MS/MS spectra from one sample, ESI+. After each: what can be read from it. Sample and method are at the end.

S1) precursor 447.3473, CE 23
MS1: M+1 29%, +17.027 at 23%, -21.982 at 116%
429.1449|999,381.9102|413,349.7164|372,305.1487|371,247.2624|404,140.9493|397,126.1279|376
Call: Unassigned. tR 1334 s.

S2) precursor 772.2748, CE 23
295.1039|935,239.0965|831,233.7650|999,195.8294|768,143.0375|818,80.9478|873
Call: Unassigned. tR 1365 s.

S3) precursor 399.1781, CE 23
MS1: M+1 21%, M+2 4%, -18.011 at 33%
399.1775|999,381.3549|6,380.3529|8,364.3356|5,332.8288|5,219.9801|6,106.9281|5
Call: No annotation. tR 1334 s.

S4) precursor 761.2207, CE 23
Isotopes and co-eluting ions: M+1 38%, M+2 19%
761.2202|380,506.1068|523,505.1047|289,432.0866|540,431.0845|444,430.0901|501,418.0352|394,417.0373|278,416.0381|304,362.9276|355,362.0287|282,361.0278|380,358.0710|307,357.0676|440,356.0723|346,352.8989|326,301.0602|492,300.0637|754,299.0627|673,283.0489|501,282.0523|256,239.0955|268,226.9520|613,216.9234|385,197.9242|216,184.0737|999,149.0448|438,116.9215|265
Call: No annotation. tR 1322 s.

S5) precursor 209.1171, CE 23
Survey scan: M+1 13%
209.1173|999 = C12H17O3+ precursor,143.9611|41,135.0804|818 = C9H11O+ (C3H6O2 lost),120.0587|38,80.8769|56,48.0632|44
Call: Ion formula C12H17O3+; adduct and structure open. Estimated probability 0.98. tR 1396 s.

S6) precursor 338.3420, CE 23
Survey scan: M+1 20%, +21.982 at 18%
338.3419|999 = C22H44NO+ precursor,321.3154|158 = C22H41O+ (NH3 lost),303.3041|64 = C22H39+ (H2O + NH3 lost),219.2121|37,203.1067|34,202.0656|56,154.1977|35
Call: Ion formula C22H44NO+; adduct and structure open. Estimated probability 0.99. tR 1323 s.

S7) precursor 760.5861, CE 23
760.5853|222 = C42H83NO8P+ precursor,506.1071|55,505.1058|135,504.1088|59,503.1066|31,431.0862|137,430.0893|84,429.0897|90,417.0338|98,416.0359|40,415.0360|57,361.0272|61,360.0301|53,359.0291|89,357.0677|101,356.0704|72,355.0696|113,343.0173|30,301.0591|127,300.0624|162,299.0614|205,283.0491|34,282.0515|59,281.0515|77,239.0951|70,221.0846|52,184.0732|999 = C5H15NO4P+,149.0452|38
Call: Likely formula C42H82NO8P ([M+H]+, ion C42H83NO8P+). Class: Glycerophospholipids. Estimated probability 0.92. tR 1337 s.

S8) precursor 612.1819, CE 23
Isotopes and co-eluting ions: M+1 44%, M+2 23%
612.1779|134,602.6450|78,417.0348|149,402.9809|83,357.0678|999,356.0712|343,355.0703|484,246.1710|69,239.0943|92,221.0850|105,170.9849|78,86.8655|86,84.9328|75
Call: Unassigned. tR 1380 s.

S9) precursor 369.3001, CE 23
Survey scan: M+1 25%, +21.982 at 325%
369.2997|999 = C22H41O4+ precursor,300.8345|210,127.1122|219 = C8H15O+,81.0700|146 = C6H9+,76.9342|94,57.0699|97 = C4H9+
Call: Ion formula C22H41O4+; adduct and structure open. Estimated probability 0.95. tR 1359 s.
Candidates for C22H40O4 [M+H]+, with the chance of each: [4-(2-ethylhexanoyloxy)cyclohexyl] 2-ethylhexanoate, CCCCC(CC)C(=O)OC1CCC(OC(=O)C(CC)CCCC)CC1 14%; [2-(2-ethylhexanoyloxy)cyclohexyl] 2-ethylhexanoate, CCCCC(CC)C(=O)OC1CCCCC1OC(=O)C(CC)CCCC 9%; (4-octanoyloxycyclohexyl) octanoate, CCCCCCCC(=O)OC1CCC(OC(=O)CCCCCCC)CC1 8%; [3-(2-ethylhexanoyloxy)cyclohexyl] 2-ethylhexanoate, CCCCC(CC)C(=O)OC1CCCC(OC(=O)C(CC)CCCC)C1 6%; [(1R,2R)-2-octanoyloxycyclohexyl] octanoate, CCCCCCCC(=O)OC1CCCCC1OC(=O)CCCCCCC 6%; other 57%

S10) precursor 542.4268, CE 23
525.3965|954,204.7615|662,177.1123|805 = C8H17O4+,133.0860|987 = C6H13O3+,122.1153|628,89.0597|999 = C4H9O2+
Call: Likely formula C27H56O9 ([M+NH4]+, ion C27H60NO9+). Class: Organooxygen compounds. Estimated probability 0.96. tR 1327 s.
Candidates for C27H56O9 [M+NH4]+, with the chance of each: CCCCCCCCCCCOCCOCCOCCOCCOCCOCCOCCOCCO 27%; other 73%

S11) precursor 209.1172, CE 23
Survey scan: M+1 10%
209.1172|999 = C12H17O3+ precursor,149.0233|33,135.0804|914 = C9H11O+ (C3H6O2 lost)
Call: Ion formula C12H17O3+; adduct and structure open. Estimated probability 0.97. tR 1322 s.

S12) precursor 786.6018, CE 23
559.2467|182,420.2829|189,388.8542|177,184.0734|999 = C5H15NO4P+,158.9640|182,155.9747|169,130.1057|188,97.1140|194,93.1159|174
Call: [M+H]+ of PC 36:2, C44H84NO8P (rule-based lipid annotation). Sum composition; the individual chains are not resolved. tR 1371 s.

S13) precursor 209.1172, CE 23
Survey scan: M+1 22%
209.1173|999 = C12H17O3+ precursor,196.0052|29,135.0804|821 = C9H11O+ (C3H6O2 lost),117.1562|26
Call: Ion formula C12H17O3+; adduct and structure open. Estimated probability 0.98. tR 1364 s.

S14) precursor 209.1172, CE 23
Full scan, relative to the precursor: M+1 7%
209.1172|999 = C12H17O3+ precursor,149.0240|17,135.0804|828 = C9H11O+ (C3H6O2 lost)
Call: Ion formula C12H17O3+; adduct and structure open. Estimated probability 0.97. tR 1332 s.

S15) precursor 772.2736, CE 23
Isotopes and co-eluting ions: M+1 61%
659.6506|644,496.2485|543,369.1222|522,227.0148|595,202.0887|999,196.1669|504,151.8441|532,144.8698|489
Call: Unassigned. tR 1376 s.

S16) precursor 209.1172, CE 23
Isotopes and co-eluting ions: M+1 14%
209.1172|999 = C12H17O3+ precursor,206.9669|21,183.8435|24,138.8702|27,135.0804|801 = C9H11O+ (C3H6O2 lost),108.1000|23
Call: Ion formula C12H17O3+; adduct and structure open. Estimated probability 0.98. tR 1343 s.

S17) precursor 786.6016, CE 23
786.6010|452 = C44H85NO8P+ precursor,382.6869|198,295.0438|195,232.2583|177,217.0761|171,184.0729|999 = C5H15NO4P+,137.1394|179,109.1338|155,88.9783|220
Call: Level 3: PC 36:2 | C44H84NO8P | [M+H]+. Sum composition; the individual chains are not resolved. tR 1360 s.

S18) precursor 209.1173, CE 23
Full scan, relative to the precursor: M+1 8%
209.1172|999 = C12H17O3+ precursor,135.0804|763 = C9H11O+ (C3H6O2 lost),97.1018|31 = C7H13+,65.0070|36,59.9413|34,52.9108|35
Call: Ion formula C12H17O3+; adduct and structure open. Estimated probability 0.98. tR 1375 s.

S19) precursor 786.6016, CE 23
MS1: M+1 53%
786.6007|217 = C44H85NO8P+ precursor,569.8388|47,474.4585|51,367.1064|49,339.4070|48,291.0256|47 = C10H12O8P+,283.1198|50,184.0733|999 = C5H15NO4P+,172.2089|59,164.9210|62,113.8632|46,88.9783|46
Call: PC 36:2, C44H84NO8P, [M+H]+; phosphatidylcholine by its class-specific fragments. Sum composition; the individual chains are not resolved. tR 1349 s.

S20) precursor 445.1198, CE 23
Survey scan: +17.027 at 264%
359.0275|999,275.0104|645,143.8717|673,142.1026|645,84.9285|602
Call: No annotation. tR 1391 s.

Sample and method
Sample origin: Homo sapiens
Mass spectrometer: Thermo Orbitrap Exploris 240
Study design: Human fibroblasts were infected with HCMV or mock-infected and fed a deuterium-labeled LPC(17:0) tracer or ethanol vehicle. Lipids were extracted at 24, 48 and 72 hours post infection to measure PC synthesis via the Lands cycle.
Treatment: mock infection
Material: cultured fibroblast cells
Strain: HFF-hTERT fibroblasts
Time: 72 hours post infection
This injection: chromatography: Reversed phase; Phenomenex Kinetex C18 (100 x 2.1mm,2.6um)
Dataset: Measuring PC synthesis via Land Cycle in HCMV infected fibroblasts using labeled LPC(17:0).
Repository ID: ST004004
